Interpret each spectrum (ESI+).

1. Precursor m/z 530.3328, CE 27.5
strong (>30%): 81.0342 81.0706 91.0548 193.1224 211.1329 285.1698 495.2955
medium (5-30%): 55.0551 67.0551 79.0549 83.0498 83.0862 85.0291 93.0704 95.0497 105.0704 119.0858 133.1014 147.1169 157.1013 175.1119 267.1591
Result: Ion C27H48NO9+, likely [M+NH4]+ of C27H44O9; structure open. Confidence 0.97.
Peak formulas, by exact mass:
- 55.0551 C4H7+
- 67.0551 C5H7+
- 79.0549 C6H7+
- 81.0342 C5H5O+
- 81.0706 C6H9+
- 83.0498 C5H7O+
- 83.0862 C6H11+
- 85.0291 C4H5O2+
- 91.0548 C7H7+
- 93.0704 C7H9+
- 95.0497 C6H7O+
- 105.0704 C8H9+
- 119.0858 C9H11+
- 133.1014 C10H13+
- 147.1169 C11H15+
- 157.1013 C12H13+
- 175.1119 C12H15O+
- 193.1224 C12H17O2+
- 211.1329 C12H19O3+
- 267.1591 C15H23O4+
- 285.1698 C15H25O5+
- 495.2955 C27H43O8+ (H2O + NH3 lost)

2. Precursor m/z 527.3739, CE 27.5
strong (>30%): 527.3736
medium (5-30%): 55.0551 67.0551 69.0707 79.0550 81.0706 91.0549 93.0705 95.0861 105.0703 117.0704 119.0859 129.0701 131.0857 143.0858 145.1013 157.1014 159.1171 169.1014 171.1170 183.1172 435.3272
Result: The ion is C33H51O5+. Confidence 0.97.
Peak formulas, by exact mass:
- 55.0551 C4H7+
- 67.0551 C5H7+
- 69.0707 C5H9+
- 79.0550 C6H7+
- 81.0706 C6H9+
- 91.0549 C7H7+
- 93.0705 C7H9+
- 95.0861 C7H11+
- 105.0703 C8H9+
- 117.0704 C9H9+
- 119.0859 C9H11+
- 129.0701 C10H9+
- 131.0857 C10H11+
- 143.0858 C11H11+
- 145.1013 C11H13+
- 157.1014 C12H13+
- 159.1171 C12H15+
- 169.1014 C13H13+
- 171.1170 C13H15+
- 183.1172 C14H15+
- 435.3272 C30H43O2+ (C3H8O3 lost)
- 527.3736 C33H51O5+ (precursor)

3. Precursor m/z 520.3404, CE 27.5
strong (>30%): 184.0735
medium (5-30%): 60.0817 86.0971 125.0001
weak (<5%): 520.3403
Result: Lipid: LPC 18:2 (C26H50NO7P, [M+H]+).
Peak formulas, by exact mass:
- 60.0817 C3H10N+
- 86.0971 C5H12N+
- 125.0001 C2H6O4P+
- 184.0735 C5H15NO4P+
- 520.3403 C26H51NO7P+ (precursor)

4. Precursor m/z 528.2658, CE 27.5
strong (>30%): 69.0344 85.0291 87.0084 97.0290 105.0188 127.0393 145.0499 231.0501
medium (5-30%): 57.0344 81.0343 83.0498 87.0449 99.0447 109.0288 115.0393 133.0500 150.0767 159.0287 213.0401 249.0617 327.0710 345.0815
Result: Ion C22H42NO13+, likely [M+NH4]+ of C22H38O13; structure open. Confidence 1.00.
Peak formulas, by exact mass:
- 57.0344 C3H5O+
- 69.0344 C4H5O+
- 81.0343 C5H5O+
- 83.0498 C5H7O+
- 85.0291 C4H5O2+
- 87.0084 C3H3O3+
- 87.0449 C4H7O2+
- 97.0290 C5H5O2+
- 99.0447 C5H7O2+
- 105.0188 C3H5O4+
- 109.0288 C6H5O2+
- 115.0393 C5H7O3+
- 127.0393 C6H7O3+
- 133.0500 C5H9O4+
- 145.0499 C6H9O4+
- 150.0767 C5H12NO4+
- 159.0287 C6H7O5+
- 213.0401 C9H9O6+
- 231.0501 C9H11O7+
- 249.0617 C9H13O8+

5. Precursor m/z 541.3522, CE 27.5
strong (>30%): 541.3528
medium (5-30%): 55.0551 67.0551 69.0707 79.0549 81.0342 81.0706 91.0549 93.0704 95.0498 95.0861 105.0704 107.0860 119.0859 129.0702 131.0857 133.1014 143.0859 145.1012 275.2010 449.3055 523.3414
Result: The ion is C33H49O6+. Confidence 0.97.
Peak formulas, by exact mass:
- 55.0551 C4H7+
- 67.0551 C5H7+
- 69.0707 C5H9+
- 79.0549 C6H7+
- 81.0342 C5H5O+
- 81.0706 C6H9+
- 91.0549 C7H7+
- 93.0704 C7H9+
- 95.0498 C6H7O+
- 95.0861 C7H11+
- 105.0704 C8H9+
- 107.0860 C8H11+
- 119.0859 C9H11+
- 129.0702 C10H9+
- 131.0857 C10H11+
- 133.1014 C10H13+
- 143.0859 C11H11+
- 145.1012 C11H13+
- 275.2010 C18H27O2+
- 449.3055 C30H41O3+ (C3H8O3 lost)
- 523.3414 C33H47O5+ (H2O lost)
- 541.3528 C33H49O6+ (precursor)

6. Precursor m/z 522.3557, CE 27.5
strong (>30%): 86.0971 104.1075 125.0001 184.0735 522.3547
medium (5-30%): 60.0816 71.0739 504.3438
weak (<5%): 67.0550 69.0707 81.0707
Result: lysophosphatidylcholine; LPC 18:1; C26H52NO7P; [M+H]+.
Peak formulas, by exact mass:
- 60.0816 C3H10N+
- 69.0707 C5H9+
- 86.0971 C5H12N+
- 104.1075 C5H14NO+
- 125.0001 C2H6O4P+
- 184.0735 C5H15NO4P+
- 522.3547 C26H53NO7P+ (precursor)

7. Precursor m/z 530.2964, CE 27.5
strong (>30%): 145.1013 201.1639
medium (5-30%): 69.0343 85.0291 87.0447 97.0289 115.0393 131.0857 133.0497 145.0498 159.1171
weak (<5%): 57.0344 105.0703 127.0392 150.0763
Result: Ion C26H44NO10+, likely [M+NH4]+ of C26H40O10; structure open. Confidence 0.97.
Peak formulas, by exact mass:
- 57.0344 C3H5O+
- 69.0343 C4H5O+
- 85.0291 C4H5O2+
- 87.0447 C4H7O2+
- 97.0289 C5H5O2+
- 115.0393 C5H7O3+
- 131.0857 C10H11+
- 133.0497 C5H9O4+
- 145.0498 C6H9O4+
- 145.1013 C11H13+
- 150.0763 C5H12NO4+
- 159.1171 C12H15+
- 201.1639 C15H21+

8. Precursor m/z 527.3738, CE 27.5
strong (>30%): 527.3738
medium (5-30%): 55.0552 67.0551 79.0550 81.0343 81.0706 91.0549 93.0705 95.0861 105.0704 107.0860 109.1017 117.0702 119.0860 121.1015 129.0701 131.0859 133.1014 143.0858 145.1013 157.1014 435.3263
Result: The ion is C33H51O5+. Confidence 0.97.
Peak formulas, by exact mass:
- 55.0552 C4H7+
- 67.0551 C5H7+
- 79.0550 C6H7+
- 81.0343 C5H5O+
- 81.0706 C6H9+
- 91.0549 C7H7+
- 93.0705 C7H9+
- 95.0861 C7H11+
- 105.0704 C8H9+
- 107.0860 C8H11+
- 109.1017 C8H13+
- 117.0702 C9H9+
- 119.0860 C9H11+
- 121.1015 C9H13+
- 129.0701 C10H9+
- 131.0859 C10H11+
- 133.1014 C10H13+
- 143.0858 C11H11+
- 145.1013 C11H13+
- 157.1014 C12H13+
- 435.3263 C30H43O2+ (C3H8O3 lost)
- 527.3738 C33H51O5+ (precursor)

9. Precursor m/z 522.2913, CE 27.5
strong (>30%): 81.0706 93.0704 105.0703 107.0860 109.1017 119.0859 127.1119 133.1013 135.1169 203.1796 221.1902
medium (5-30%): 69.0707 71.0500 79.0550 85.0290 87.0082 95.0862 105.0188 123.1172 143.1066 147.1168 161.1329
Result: Ion C24H44NO11+, likely [M+NH4]+ of C24H40O11; structure open. Confidence 0.95.
Peak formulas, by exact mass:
- 69.0707 C5H9+
- 71.0500 C4H7O+
- 79.0550 C6H7+
- 81.0706 C6H9+
- 85.0290 C4H5O2+
- 87.0082 C3H3O3+
- 93.0704 C7H9+
- 95.0862 C7H11+
- 105.0188 C3H5O4+
- 105.0703 C8H9+
- 107.0860 C8H11+
- 109.1017 C8H13+
- 119.0859 C9H11+
- 123.1172 C9H15+
- 127.1119 C8H15O+
- 133.1013 C10H13+
- 135.1169 C10H15+
- 143.1066 C8H15O2+
- 147.1168 C11H15+
- 161.1329 C12H17+
- 203.1796 C15H23+
- 221.1902 C15H25O+

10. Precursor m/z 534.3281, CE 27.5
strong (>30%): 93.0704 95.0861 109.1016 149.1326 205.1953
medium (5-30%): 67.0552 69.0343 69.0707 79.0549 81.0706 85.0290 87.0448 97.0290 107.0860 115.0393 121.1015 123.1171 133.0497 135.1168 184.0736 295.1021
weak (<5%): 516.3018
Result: Level 3: related to the [M+NH4]+ ion of Linalyl beta-vicianoside, C=CC(C)(CCC=C(C)C)OC1OC(COC2OCC(O)C(O)C2O)C(O)C(O)C1O, with +C5H8 (+68.0626 Da). Formula C26H44O10, [M+NH4]+. Treat the relationship as a lead only.
Peak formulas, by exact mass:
- 67.0552 C5H7+
- 69.0343 C4H5O+
- 69.0707 C5H9+
- 79.0549 C6H7+
- 81.0706 C6H9+
- 85.0290 C4H5O2+
- 93.0704 C7H9+
- 95.0861 C7H11+
- 97.0290 C5H5O2+
- 109.1016 C8H13+
- 115.0393 C5H7O3+
- 121.1015 C9H13+
- 123.1171 C9H15+
- 133.0497 C5H9O4+
- 135.1168 C10H15+
- 149.1326 C11H17+
- 205.1953 C15H25+
- 295.1021 C11H19O9+

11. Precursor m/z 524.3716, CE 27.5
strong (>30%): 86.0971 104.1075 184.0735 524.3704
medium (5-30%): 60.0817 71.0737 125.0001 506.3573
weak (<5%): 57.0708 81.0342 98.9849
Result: Level 3: LPC 18:0 | C26H54NO7P | [M+H]+. Branching and the place of the chain on the backbone are not determined.
Peak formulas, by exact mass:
- 57.0708 C4H9+
- 60.0817 C3H10N+
- 81.0342 C5H5O+
- 86.0971 C5H12N+
- 98.9849 H4O4P+
- 104.1075 C5H14NO+
- 125.0001 C2H6O4P+
- 184.0735 C5H15NO4P+
- 524.3704 C26H55NO7P+ (precursor)

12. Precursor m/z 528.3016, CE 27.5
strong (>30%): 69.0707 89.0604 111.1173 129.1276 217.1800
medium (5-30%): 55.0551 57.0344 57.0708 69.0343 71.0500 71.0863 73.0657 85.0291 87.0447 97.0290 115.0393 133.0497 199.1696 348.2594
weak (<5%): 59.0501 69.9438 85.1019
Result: Ion C23H46NO12+, likely [M+NH4]+ of C23H42O12; structure open. Confidence 0.95.
Peak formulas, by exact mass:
- 55.0551 C4H7+
- 57.0344 C3H5O+
- 57.0708 C4H9+
- 59.0501 C3H7O+
- 69.0343 C4H5O+
- 69.0707 C5H9+
- 71.0500 C4H7O+
- 71.0863 C5H11+
- 73.0657 C4H9O+
- 85.0291 C4H5O2+
- 85.1019 C6H13+
- 87.0447 C4H7O2+
- 89.0604 C4H9O2+
- 97.0290 C5H5O2+
- 111.1173 C8H15+
- 115.0393 C5H7O3+
- 129.1276 C8H17O+
- 133.0497 C5H9O4+
- 199.1696 C12H23O2+
- 217.1800 C12H25O3+

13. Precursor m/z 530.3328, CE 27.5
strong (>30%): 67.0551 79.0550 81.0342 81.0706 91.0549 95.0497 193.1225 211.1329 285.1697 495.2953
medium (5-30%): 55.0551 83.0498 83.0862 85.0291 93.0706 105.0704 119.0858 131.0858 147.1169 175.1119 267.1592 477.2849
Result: Ion C27H48NO9+, likely [M+NH4]+ of C27H44O9; structure open. Confidence 0.97.
Peak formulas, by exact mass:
- 55.0551 C4H7+
- 67.0551 C5H7+
- 79.0550 C6H7+
- 81.0342 C5H5O+
- 81.0706 C6H9+
- 83.0498 C5H7O+
- 83.0862 C6H11+
- 85.0291 C4H5O2+
- 91.0549 C7H7+
- 93.0706 C7H9+
- 95.0497 C6H7O+
- 105.0704 C8H9+
- 119.0858 C9H11+
- 131.0858 C10H11+
- 147.1169 C11H15+
- 175.1119 C12H15O+
- 193.1225 C12H17O2+
- 211.1329 C12H19O3+
- 267.1592 C15H23O4+
- 285.1697 C15H25O5+
- 477.2849 C27H41O7+ (2 H2O + NH3 lost)
- 495.2953 C27H43O8+ (H2O + NH3 lost)

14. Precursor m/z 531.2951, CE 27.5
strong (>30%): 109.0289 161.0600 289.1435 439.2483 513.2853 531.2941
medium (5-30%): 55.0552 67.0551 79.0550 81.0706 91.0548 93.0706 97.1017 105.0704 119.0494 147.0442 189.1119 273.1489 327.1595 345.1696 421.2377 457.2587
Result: The ion is C30H43O8+. Confidence 0.99.
Peak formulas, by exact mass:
- 55.0552 C4H7+
- 67.0551 C5H7+
- 79.0550 C6H7+
- 81.0706 C6H9+
- 91.0548 C7H7+
- 93.0706 C7H9+
- 97.1017 C7H13+
- 105.0704 C8H9+
- 109.0289 C6H5O2+
- 119.0494 C8H7O+
- 147.0442 C9H7O2+
- 161.0600 C10H9O2+
- 189.1119 C9H17O4+
- 273.1489 C17H21O3+
- 289.1435 C17H21O4+
- 327.1595 C20H23O4+
- 345.1696 C20H25O5+
- 421.2377 C27H33O4+
- 439.2483 C27H35O5+ (C3H8O3 lost)
- 457.2587 C27H37O6+ (C3H6O2 lost)
- 513.2853 C30H41O7+ (H2O lost)
- 531.2941 C30H43O8+ (precursor)

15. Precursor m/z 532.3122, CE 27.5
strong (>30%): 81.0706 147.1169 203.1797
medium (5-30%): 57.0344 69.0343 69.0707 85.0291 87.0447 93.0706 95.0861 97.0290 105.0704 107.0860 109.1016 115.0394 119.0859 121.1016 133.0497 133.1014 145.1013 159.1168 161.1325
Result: Ion C26H46NO10+, likely [M+NH4]+ of C26H42O10; structure open. Class: Prenol lipids. Confidence 0.94.
Peak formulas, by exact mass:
- 57.0344 C3H5O+
- 69.0343 C4H5O+
- 69.0707 C5H9+
- 81.0706 C6H9+
- 85.0291 C4H5O2+
- 87.0447 C4H7O2+
- 93.0706 C7H9+
- 95.0861 C7H11+
- 97.0290 C5H5O2+
- 105.0704 C8H9+
- 107.0860 C8H11+
- 109.1016 C8H13+
- 115.0394 C5H7O3+
- 119.0859 C9H11+
- 121.1016 C9H13+
- 133.0497 C5H9O4+
- 133.1014 C10H13+
- 145.1013 C11H13+
- 147.1169 C11H15+
- 159.1168 C12H15+
- 161.1325 C12H17+
- 203.1797 C15H23+

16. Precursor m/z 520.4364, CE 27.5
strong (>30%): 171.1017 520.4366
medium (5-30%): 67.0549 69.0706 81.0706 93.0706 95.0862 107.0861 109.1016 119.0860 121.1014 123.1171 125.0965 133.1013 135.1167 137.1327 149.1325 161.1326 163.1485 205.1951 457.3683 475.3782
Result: Ion C32H58NO4+, likely [M+NH4]+ of C32H54O4; structure open. Confidence 0.94.
Peak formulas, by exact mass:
- 67.0549 C5H7+
- 69.0706 C5H9+
- 81.0706 C6H9+
- 93.0706 C7H9+
- 95.0862 C7H11+
- 107.0861 C8H11+
- 109.1016 C8H13+
- 119.0860 C9H11+
- 121.1014 C9H13+
- 123.1171 C9H15+
- 125.0965 C8H13O+
- 133.1013 C10H13+
- 135.1167 C10H15+
- 137.1327 C10H17+
- 149.1325 C11H17+
- 161.1326 C12H17+
- 163.1485 C12H19+
- 171.1017 C9H15O3+
- 205.1951 C15H25+
- 457.3683 C30H49O3+ (C2H9NO lost)
- 475.3782 C30H51O4+ (C2H7N lost)
- 520.4366 C32H58NO4+ (precursor)

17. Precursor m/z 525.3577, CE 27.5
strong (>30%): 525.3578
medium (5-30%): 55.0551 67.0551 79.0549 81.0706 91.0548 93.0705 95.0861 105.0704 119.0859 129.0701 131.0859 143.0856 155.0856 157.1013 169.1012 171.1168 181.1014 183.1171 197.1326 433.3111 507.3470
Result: The ion is C33H49O5+. Confidence 0.99.
Peak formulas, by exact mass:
- 55.0551 C4H7+
- 67.0551 C5H7+
- 79.0549 C6H7+
- 81.0706 C6H9+
- 91.0548 C7H7+
- 93.0705 C7H9+
- 95.0861 C7H11+
- 105.0704 C8H9+
- 119.0859 C9H11+
- 129.0701 C10H9+
- 131.0859 C10H11+
- 143.0856 C11H11+
- 155.0856 C12H11+
- 157.1013 C12H13+
- 169.1012 C13H13+
- 171.1168 C13H15+
- 181.1014 C14H13+
- 183.1171 C14H15+
- 197.1326 C15H17+
- 433.3111 C30H41O2+ (C3H8O3 lost)
- 507.3470 C33H47O4+ (H2O lost)
- 525.3578 C33H49O5+ (precursor)

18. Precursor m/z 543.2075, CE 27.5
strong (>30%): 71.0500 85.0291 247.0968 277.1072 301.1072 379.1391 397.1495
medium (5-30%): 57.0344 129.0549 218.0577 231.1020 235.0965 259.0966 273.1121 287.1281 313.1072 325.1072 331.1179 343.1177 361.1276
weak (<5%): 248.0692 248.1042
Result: Ion C25H35O13+, likely [M+H]+ of C25H34O13; structure open. Confidence 0.96.
Peak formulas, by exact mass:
- 57.0344 C3H5O+
- 71.0500 C4H7O+
- 85.0291 C4H5O2+
- 129.0549 C6H9O3+
- 231.1020 C14H15O3+
- 235.0965 C13H15O4+
- 247.0968 C14H15O4+
- 259.0966 C15H15O4+
- 273.1121 C16H17O4+
- 277.1072 C15H17O5+
- 287.1281 C17H19O4+
- 301.1072 C17H17O5+
- 331.1179 C18H19O6+
- 379.1391 C19H23O8+
- 397.1495 C19H25O9+

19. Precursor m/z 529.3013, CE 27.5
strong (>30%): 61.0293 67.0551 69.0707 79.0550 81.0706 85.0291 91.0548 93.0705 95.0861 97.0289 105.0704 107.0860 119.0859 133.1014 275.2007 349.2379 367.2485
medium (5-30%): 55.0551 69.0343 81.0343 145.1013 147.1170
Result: The ion is C27H45O10+. Confidence 0.95.
Chance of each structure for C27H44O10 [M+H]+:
- CCC=CCC1C(=O)C=CC1CCCCCCCC(=O)OCC(O)COC1OC(CO)C(O)C(O)C1O 0.11
- other 0.89
Peak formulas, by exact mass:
- 55.0551 C4H7+
- 61.0293 C2H5O2+
- 67.0551 C5H7+
- 69.0343 C4H5O+
- 69.0707 C5H9+
- 79.0550 C6H7+
- 81.0343 C5H5O+
- 81.0706 C6H9+
- 85.0291 C4H5O2+
- 91.0548 C7H7+
- 93.0705 C7H9+
- 95.0861 C7H11+
- 97.0289 C5H5O2+
- 105.0704 C8H9+
- 107.0860 C8H11+
- 119.0859 C9H11+
- 133.1014 C10H13+
- 145.1013 C11H13+
- 147.1170 C11H15+
- 275.2007 C18H27O2+
- 349.2379 C21H33O4+
- 367.2485 C21H35O5+

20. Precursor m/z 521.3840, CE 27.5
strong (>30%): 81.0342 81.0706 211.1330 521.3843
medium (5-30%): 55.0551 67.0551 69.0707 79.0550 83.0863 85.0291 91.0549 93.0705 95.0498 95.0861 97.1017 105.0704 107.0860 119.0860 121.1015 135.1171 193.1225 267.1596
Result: The ion is C31H53O6+. Confidence 0.93.
Peak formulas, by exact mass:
- 55.0551 C4H7+
- 67.0551 C5H7+
- 69.0707 C5H9+
- 79.0550 C6H7+
- 81.0342 C5H5O+
- 81.0706 C6H9+
- 83.0863 C6H11+
- 85.0291 C4H5O2+
- 91.0549 C7H7+
- 93.0705 C7H9+
- 95.0498 C6H7O+
- 95.0861 C7H11+
- 97.1017 C7H13+
- 105.0704 C8H9+
- 107.0860 C8H11+
- 119.0860 C9H11+
- 121.1015 C9H13+
- 135.1171 C10H15+
- 193.1225 C12H17O2+
- 211.1330 C12H19O3+
- 267.1596 C15H23O4+
- 521.3843 C31H53O6+ (precursor)

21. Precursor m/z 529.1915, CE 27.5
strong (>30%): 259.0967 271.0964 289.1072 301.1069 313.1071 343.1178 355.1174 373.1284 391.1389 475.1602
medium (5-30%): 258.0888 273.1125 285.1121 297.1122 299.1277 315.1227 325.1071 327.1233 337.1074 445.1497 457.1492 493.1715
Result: Ion C24H33O13+, likely [M+H]+ of C24H32O13; structure open. Confidence 0.96.
Peak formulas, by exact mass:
- 258.0888 C15H14O4+•
- 259.0967 C15H15O4+
- 271.0964 C16H15O4+
- 273.1125 C16H17O4+
- 285.1121 C17H17O4+
- 289.1072 C16H17O5+
- 299.1277 C18H19O4+
- 301.1069 C17H17O5+
- 315.1227 C18H19O5+
- 391.1389 C20H23O8+
- 445.1497 C23H25O9+ (CH8O4 lost)
- 457.1492 C24H25O9+ (H8O4 lost)
- 475.1602 C24H27O10+ (3 H2O lost)
- 493.1715 C24H29O11+ (2 H2O lost)

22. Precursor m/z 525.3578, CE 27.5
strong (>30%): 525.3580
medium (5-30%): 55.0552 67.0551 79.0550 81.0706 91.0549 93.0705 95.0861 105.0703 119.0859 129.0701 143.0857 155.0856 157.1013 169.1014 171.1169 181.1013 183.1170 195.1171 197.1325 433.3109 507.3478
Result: The ion is C33H49O5+. Confidence 0.99.
Peak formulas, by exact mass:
- 55.0552 C4H7+
- 67.0551 C5H7+
- 79.0550 C6H7+
- 81.0706 C6H9+
- 91.0549 C7H7+
- 93.0705 C7H9+
- 95.0861 C7H11+
- 105.0703 C8H9+
- 119.0859 C9H11+
- 129.0701 C10H9+
- 143.0857 C11H11+
- 155.0856 C12H11+
- 157.1013 C12H13+
- 169.1014 C13H13+
- 171.1169 C13H15+
- 181.1013 C14H13+
- 183.1170 C14H15+
- 195.1171 C15H15+
- 197.1325 C15H17+
- 433.3109 C30H41O2+ (C3H8O3 lost)
- 507.3478 C33H47O4+ (H2O lost)
- 525.3580 C33H49O5+ (precursor)

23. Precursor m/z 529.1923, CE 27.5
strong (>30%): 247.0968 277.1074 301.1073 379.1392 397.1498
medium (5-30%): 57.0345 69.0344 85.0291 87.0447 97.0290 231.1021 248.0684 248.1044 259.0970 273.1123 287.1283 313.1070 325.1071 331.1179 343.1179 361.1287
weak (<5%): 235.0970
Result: Ion C24H33O13+, likely [M+H]+ of C24H32O13; structure open. Confidence 0.99.
Peak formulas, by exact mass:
- 57.0345 C3H5O+
- 69.0344 C4H5O+
- 85.0291 C4H5O2+
- 87.0447 C4H7O2+
- 97.0290 C5H5O2+
- 231.1021 C14H15O3+
- 235.0970 C13H15O4+
- 247.0968 C14H15O4+
- 259.0970 C15H15O4+
- 273.1123 C16H17O4+
- 277.1074 C15H17O5+
- 287.1283 C17H19O4+
- 301.1073 C17H17O5+
- 331.1179 C18H19O6+
- 361.1287 C19H21O7+
- 379.1392 C19H23O8+
- 397.1498 C19H25O9+

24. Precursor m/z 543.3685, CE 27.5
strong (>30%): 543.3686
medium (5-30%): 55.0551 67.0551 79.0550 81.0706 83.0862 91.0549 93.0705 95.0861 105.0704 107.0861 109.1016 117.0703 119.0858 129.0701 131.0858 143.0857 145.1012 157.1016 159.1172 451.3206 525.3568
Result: The ion is C33H51O6+. Confidence 0.98.
Peak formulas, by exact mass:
- 55.0551 C4H7+
- 67.0551 C5H7+
- 79.0550 C6H7+
- 81.0706 C6H9+
- 83.0862 C6H11+
- 91.0549 C7H7+
- 93.0705 C7H9+
- 95.0861 C7H11+
- 105.0704 C8H9+
- 107.0861 C8H11+
- 109.1016 C8H13+
- 117.0703 C9H9+
- 119.0858 C9H11+
- 129.0701 C10H9+
- 131.0858 C10H11+
- 143.0857 C11H11+
- 145.1012 C11H13+
- 157.1016 C12H13+
- 159.1172 C12H15+
- 451.3206 C30H43O3+ (C3H8O3 lost)
- 525.3568 C33H49O5+ (H2O lost)
- 543.3686 C33H51O6+ (precursor)

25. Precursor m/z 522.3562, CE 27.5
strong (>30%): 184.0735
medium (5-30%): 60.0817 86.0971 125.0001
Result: Lipid: LPC 18:1 (C26H52NO7P, [M+H]+). Double-bond position and branching are not determined.
Peak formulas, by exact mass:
- 60.0817 C3H10N+
- 86.0971 C5H12N+
- 125.0001 C2H6O4P+
- 184.0735 C5H15NO4P+

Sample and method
Study organism: Biancaea decapetala
Instrument: Q Exactive
Data set: Reference metabolome of Biancaea decapetala, several tissues, redundant spectra removed
